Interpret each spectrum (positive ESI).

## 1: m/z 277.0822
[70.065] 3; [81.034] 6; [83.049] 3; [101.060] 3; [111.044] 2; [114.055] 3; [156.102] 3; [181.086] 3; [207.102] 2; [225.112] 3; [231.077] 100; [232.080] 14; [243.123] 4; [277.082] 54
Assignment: Formula C13H12N2O5 ([M+H]+), rings plus double bonds: 9. No structure assigned. Retention time: 0.9 min.
Annotated peaks: m/z 81.034 C5H5O+; m/z 231.077 C12H11N2O3+ (loss of CH2O2); m/z 277.082 precursor

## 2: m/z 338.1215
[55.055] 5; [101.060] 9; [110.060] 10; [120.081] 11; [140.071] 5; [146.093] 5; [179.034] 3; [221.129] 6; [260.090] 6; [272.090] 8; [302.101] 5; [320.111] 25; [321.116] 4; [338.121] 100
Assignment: Tentative composition C14H21NNaO7+. Estimated probability 0.64. Retention time: 1.0 min.
Annotated peaks: m/z 55.055 C4H7+; m/z 101.060 C5H9O2+; m/z 110.060 C6H8NO+; m/z 120.081 C8H10N+; m/z 140.071 C7H10NO2+; m/z 179.034 C9H7O4+; m/z 260.090 C12H15NNaO4+ (loss of C2H6O3); m/z 320.111 C14H19NNaO6+ (loss of H2O); m/z 338.121 precursor

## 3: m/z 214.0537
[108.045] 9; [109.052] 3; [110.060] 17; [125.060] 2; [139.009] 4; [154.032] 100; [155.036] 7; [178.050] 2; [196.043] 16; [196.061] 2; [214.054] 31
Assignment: Ion formula C9H12NO3S+; adduct and structure open. Estimated probability 0.96. Retention time: 1.1 min.
Annotated peaks: m/z 108.045 C6H6NO+; m/z 110.060 C6H8NO+; m/z 154.032 C7H8NOS+ (loss of C2H4O2); m/z 196.043 C9H10NO2S+ (loss of H2O); m/z 214.054 precursor

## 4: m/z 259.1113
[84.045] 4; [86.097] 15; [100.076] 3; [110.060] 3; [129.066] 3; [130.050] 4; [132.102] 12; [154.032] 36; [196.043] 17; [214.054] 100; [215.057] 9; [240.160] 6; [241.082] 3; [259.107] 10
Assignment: Ion formula C11H19N2O3S+; adduct and structure open. Estimated probability 0.98. Retention time: 1.1 min.
Annotated peaks: m/z 86.097 C5H12N+; m/z 132.102 C6H14NO2+; m/z 154.032 C7H8NOS+; m/z 196.043 C9H10NO2S+ (loss of C2H9NO); m/z 214.054 C9H12NO3S+ (loss of C2H7N)

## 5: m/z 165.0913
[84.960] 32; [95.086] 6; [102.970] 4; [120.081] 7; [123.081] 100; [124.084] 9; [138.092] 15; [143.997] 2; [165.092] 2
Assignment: Ion formula C10H13O2+; adduct and structure open. Estimated probability 1.00. Retention time: 1.5 min.
Annotated peaks: m/z 95.086 C7H11+ (loss of C3H2O2); m/z 123.081 C8H11O+ (loss of C2H2O); m/z 165.092 precursor

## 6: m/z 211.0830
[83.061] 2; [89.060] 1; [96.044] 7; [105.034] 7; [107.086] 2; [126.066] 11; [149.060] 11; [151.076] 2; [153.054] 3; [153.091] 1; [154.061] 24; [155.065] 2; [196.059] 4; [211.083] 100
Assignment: Ion C8H11N4O3+, likely [M+H]+ of C8H10N4O3; structure open. Class: Imidazopyrimidines. Estimated probability 0.96. Retention time: 1.5 min.
Ranked candidates for C8H10N4O3 [M+H]+: 1,3,7-trimethyluric acid, Cn1c(=O)c2c(nc(O)n2C)n(C)c1=O 0.41; 1,7,9-trimethyl-3H-purine-2,6,8-trione, Cn1c(=O)[nH]c2c(c1=O)n(C)c(=O)n2C 0.12; 1,3,9-trimethyluric acid, Cn1c(=O)c2[nH]c(=O)n(C)c2n(C)c1=O 0.10; something else 0.37
Annotated peaks: m/z 83.061 C4H7N2+; m/z 89.060 C4H9O2+; m/z 96.044 C5H6NO+; m/z 126.066 C5H8N3O+ (loss of C3H3NO2); m/z 153.054 C6H7N3O2+•; m/z 154.061 C6H8N3O2+ (loss of C2H3NO); m/z 196.059 C7H8N4O3+•; m/z 211.083 precursor

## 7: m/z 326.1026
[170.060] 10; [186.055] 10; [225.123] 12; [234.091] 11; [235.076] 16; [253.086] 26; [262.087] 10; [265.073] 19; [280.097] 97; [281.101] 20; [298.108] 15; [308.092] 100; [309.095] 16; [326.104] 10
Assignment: Ion C18H16NO5+, likely [M+H]+ of C18H15NO5; structure open. Estimated probability 0.97. Retention time: 1.7 min.
Annotated peaks: m/z 170.060 C11H8NO+; m/z 186.055 C11H8NO2+; m/z 234.091 C16H12NO+ (loss of C2H4O4); m/z 235.076 C16H11O2+ (loss of C2H5NO3); m/z 253.086 C16H13O3+ (loss of C2H3NO2); m/z 262.087 C17H12NO2+ (loss of CH2O2 + H2O); m/z 265.073 C16H11NO3+•; m/z 280.097 C17H14NO3+ (loss of CH2O2); m/z 298.108 C17H16NO4+ (loss of CO); m/z 308.092 C18H14NO4+ (loss of H2O); m/z 326.104 precursor

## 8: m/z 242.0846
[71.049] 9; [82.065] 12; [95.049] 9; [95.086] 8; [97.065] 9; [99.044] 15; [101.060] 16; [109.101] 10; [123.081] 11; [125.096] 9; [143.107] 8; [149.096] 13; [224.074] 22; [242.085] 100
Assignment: Tentative composition C11H16NO3S+. Estimated probability 0.84. Retention time: 1.8 min.
Annotated peaks: m/z 71.049 C4H7O+; m/z 82.065 C5H8N+; m/z 95.049 C6H7O+; m/z 95.086 C7H11+; m/z 97.065 C6H9O+; m/z 99.044 C5H7O2+; m/z 101.060 C5H9O2+; m/z 109.101 C8H13+; m/z 123.081 C8H11O+; m/z 125.096 C8H13O+; m/z 143.107 C8H15O2+ (loss of C3HNOS); m/z 149.096 C10H13O+ (loss of CH3NO2S); m/z 224.074 C11H14NO2S+ (loss of H2O); m/z 242.085 precursor

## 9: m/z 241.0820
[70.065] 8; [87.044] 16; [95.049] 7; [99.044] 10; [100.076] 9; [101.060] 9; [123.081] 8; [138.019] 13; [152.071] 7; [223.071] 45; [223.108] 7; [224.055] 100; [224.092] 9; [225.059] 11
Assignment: Ion C10H13N2O5+, likely [M+H]+ of C10H12N2O5; structure open. Estimated probability 0.82. Retention time: 1.9 min.
Annotated peaks: m/z 70.065 C4H8N+; m/z 87.044 C4H7O2+; m/z 95.049 C6H7O+; m/z 99.044 C5H7O2+; m/z 100.076 C5H10NO+; m/z 101.060 C5H9O2+; m/z 123.081 C8H11O+; m/z 138.019 C6H4NO3+; m/z 152.071 C8H10NO2+ (loss of C2H3NO3); m/z 223.071 C10H11N2O4+ (loss of H2O); m/z 224.055 C10H10NO5+ (loss of NH3)

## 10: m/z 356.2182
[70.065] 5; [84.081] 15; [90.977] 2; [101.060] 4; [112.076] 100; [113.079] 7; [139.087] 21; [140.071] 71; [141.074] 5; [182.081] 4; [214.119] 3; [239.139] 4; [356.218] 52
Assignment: Ion C17H30N3O5+, likely [M+H]+ of C17H29N3O5; structure open. Estimated probability 0.97. Retention time: 1.9 min.
Annotated peaks: m/z 70.065 C4H8N+; m/z 84.081 C5H10N+; m/z 112.076 C6H10NO+; m/z 139.087 C7H11N2O+; m/z 140.071 C7H10NO2+; m/z 356.218 precursor

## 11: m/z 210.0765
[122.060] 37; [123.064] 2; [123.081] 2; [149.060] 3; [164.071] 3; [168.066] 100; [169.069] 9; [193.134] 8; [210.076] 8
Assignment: Ion formula C10H12NO4+; adduct and structure open. Estimated probability 0.99. Retention time: 1.9 min.
Annotated peaks: m/z 122.060 C7H8NO+ (loss of C3H4O3); m/z 168.066 C8H10NO3+ (loss of C2H2O); m/z 210.076 precursor

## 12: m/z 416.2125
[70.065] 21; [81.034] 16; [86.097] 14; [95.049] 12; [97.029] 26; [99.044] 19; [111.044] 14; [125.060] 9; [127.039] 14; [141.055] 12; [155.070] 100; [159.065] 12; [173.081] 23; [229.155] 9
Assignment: Ion formula C16H34NO11+; adduct and structure open. Estimated probability 0.97. Retention time: 2.0 min.
Annotated peaks: m/z 81.034 C5H5O+; m/z 95.049 C6H7O+; m/z 97.029 C5H5O2+; m/z 99.044 C5H7O2+; m/z 111.044 C6H7O2+; m/z 125.060 C7H9O2+; m/z 127.039 C6H7O3+; m/z 141.055 C7H9O3+; m/z 155.070 C8H11O3+; m/z 159.065 C7H11O4+; m/z 173.081 C8H13O4+

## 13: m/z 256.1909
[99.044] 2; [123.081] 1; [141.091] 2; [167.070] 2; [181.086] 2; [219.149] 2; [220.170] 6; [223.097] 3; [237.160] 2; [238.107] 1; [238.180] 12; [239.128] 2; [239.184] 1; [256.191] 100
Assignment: Ion formula C14H26NO3+; adduct and structure open. Estimated probability 0.95. Retention time: 2.2 min.
Annotated peaks: m/z 99.044 C5H7O2+; m/z 123.081 C8H11O+; m/z 141.091 C8H13O2+; m/z 220.170 C14H22NO+ (loss of 2 H2O); m/z 238.180 C14H24NO2+ (loss of H2O); m/z 256.191 precursor

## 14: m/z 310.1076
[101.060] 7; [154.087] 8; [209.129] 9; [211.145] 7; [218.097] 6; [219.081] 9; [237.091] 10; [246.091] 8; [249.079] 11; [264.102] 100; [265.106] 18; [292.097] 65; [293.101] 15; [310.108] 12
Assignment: Ion C18H16NO4+, likely [M+H]+ of C18H15NO4; structure open. Estimated probability 0.92. Retention time: 2.5 min.
Annotated peaks: m/z 101.060 C5H9O2+; m/z 218.097 C16H12N+ (loss of C2H4O4); m/z 219.081 C16H11O+ (loss of C2H5NO3); m/z 237.091 C16H13O2+ (loss of C2H3NO2); m/z 246.091 C17H12NO+ (loss of CH2O2 + H2O); m/z 249.079 C16H11NO2+•; m/z 264.102 C17H14NO2+ (loss of CH2O2); m/z 292.097 C18H14NO3+ (loss of H2O); m/z 310.108 precursor

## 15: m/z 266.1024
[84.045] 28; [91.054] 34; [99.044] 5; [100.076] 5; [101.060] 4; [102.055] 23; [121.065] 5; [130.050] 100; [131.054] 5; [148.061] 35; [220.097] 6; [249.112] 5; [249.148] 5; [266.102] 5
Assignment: Tentative: N-Phenylacetylglutamic acid (C13H15NO5, [M+H]+), O=C(O)CCC(NC(=O)Cc1ccccc1)C(=O)O, or a close isomer. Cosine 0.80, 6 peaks. Retention time: 2.5 min.
Annotated peaks: m/z 84.045 C4H6NO+; m/z 91.054 C7H7+; m/z 102.055 C4H8NO2+; m/z 130.050 C5H8NO3+; m/z 148.061 C5H10NO4+; m/z 220.097 C12H14NO3+ (loss of CH2O2); m/z 266.102 precursor

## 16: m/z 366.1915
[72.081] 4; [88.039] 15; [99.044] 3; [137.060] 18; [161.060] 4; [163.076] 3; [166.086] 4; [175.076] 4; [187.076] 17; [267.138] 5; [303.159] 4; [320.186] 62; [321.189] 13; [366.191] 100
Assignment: Ion C19H28NO6+, likely [M+H]+ of C19H27NO6; structure open. Estimated probability 0.94. Retention time: 2.7 min.
Annotated peaks: m/z 72.081 C4H10N+; m/z 88.039 C3H6NO2+; m/z 99.044 C5H7O2+; m/z 137.060 C8H9O2+; m/z 161.060 C10H9O2+; m/z 163.076 C10H11O2+; m/z 166.086 C9H12NO2+; m/z 175.076 C11H11O2+; m/z 187.076 C12H11O2+; m/z 267.138 C18H19O2+ (loss of CH9NO4); m/z 303.159 C18H23O4+ (loss of CH5NO2); m/z 320.186 C18H26NO4+ (loss of CH2O2); m/z 366.191 precursor

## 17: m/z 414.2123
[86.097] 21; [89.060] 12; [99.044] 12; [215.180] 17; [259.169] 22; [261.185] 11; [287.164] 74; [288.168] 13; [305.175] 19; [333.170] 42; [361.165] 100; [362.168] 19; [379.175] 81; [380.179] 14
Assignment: Ion formula C20H32NO8+; adduct and structure open. Estimated probability 0.96. Retention time: 3.0 min.
Annotated peaks: m/z 89.060 C4H9O2+; m/z 99.044 C5H7O2+; m/z 215.180 C16H23+; m/z 259.169 C17H23O2+; m/z 261.185 C17H25O2+; m/z 287.164 C18H23O3+; m/z 305.175 C18H25O4+; m/z 333.170 C19H25O5+ (loss of CH7NO3); m/z 361.165 C20H25O6+ (loss of 2 H2O + NH3); m/z 379.175 C20H27O7+ (loss of H2O + NH3)

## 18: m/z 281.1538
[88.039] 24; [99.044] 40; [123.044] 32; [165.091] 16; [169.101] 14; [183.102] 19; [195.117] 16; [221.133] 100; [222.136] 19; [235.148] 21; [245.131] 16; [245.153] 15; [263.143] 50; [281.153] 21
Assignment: Ion formula C19H21O2+; adduct and structure open. Estimated probability 1.00. Retention time: 3.0 min.
Annotated peaks: m/z 99.044 C5H7O2+; m/z 123.044 C7H7O2+; m/z 165.091 C10H13O2+; m/z 169.101 C13H13+; m/z 195.117 C15H15+ (loss of C4H6O2); m/z 221.133 C17H17+ (loss of C2H4O2); m/z 235.148 C18H19+ (loss of CH2O2); m/z 263.143 C19H19O+ (loss of H2O); m/z 281.153 precursor

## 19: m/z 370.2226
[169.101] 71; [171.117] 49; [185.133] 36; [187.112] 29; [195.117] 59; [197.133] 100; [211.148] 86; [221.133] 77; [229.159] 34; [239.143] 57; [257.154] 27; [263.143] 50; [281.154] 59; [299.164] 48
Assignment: Ion C19H32NO6+, likely [M+NH4]+ of C19H28O6; structure open. Estimated probability 0.92. Retention time: 3.1 min.
Annotated peaks: m/z 169.101 C13H13+; m/z 171.117 C13H15+; m/z 185.133 C14H17+; m/z 187.112 C13H15O+; m/z 195.117 C15H15+; m/z 197.133 C15H17+; m/z 211.148 C16H19+; m/z 221.133 C17H17+; m/z 229.159 C16H21O+; m/z 239.143 C17H19O+; m/z 257.154 C17H21O2+; m/z 281.154 C19H21O2+ (loss of H11NO4); m/z 299.164 C19H23O3+ (loss of H9NO3)

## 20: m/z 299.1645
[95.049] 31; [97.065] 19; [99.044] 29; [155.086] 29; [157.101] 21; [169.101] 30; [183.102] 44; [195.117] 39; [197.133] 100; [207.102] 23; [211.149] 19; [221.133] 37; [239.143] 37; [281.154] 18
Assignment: Ion formula C19H23O3+; adduct and structure open. Estimated probability 0.96. Retention time: 3.1 min.
Annotated peaks: m/z 95.049 C6H7O+; m/z 97.065 C6H9O+; m/z 99.044 C5H7O2+; m/z 155.086 C12H11+; m/z 157.101 C12H13+; m/z 169.101 C13H13+; m/z 183.102 C10H15O3+; m/z 195.117 C15H15+; m/z 197.133 C15H17+; m/z 207.102 C12H15O3+ (loss of C7H8); m/z 211.149 C16H19+ (loss of C3H4O3); m/z 221.133 C17H17+ (loss of C2H6O3); m/z 239.143 C17H19O+ (loss of C2H4O2); m/z 281.154 C19H21O2+ (loss of H2O)

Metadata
Species: Homo sapiens
Mass spectrometer: Q Exactive
Study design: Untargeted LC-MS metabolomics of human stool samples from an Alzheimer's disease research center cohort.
Material: stool
Study: U19 Stanford ADRC Samples
Tags: metabolomics, stool samples
Accession: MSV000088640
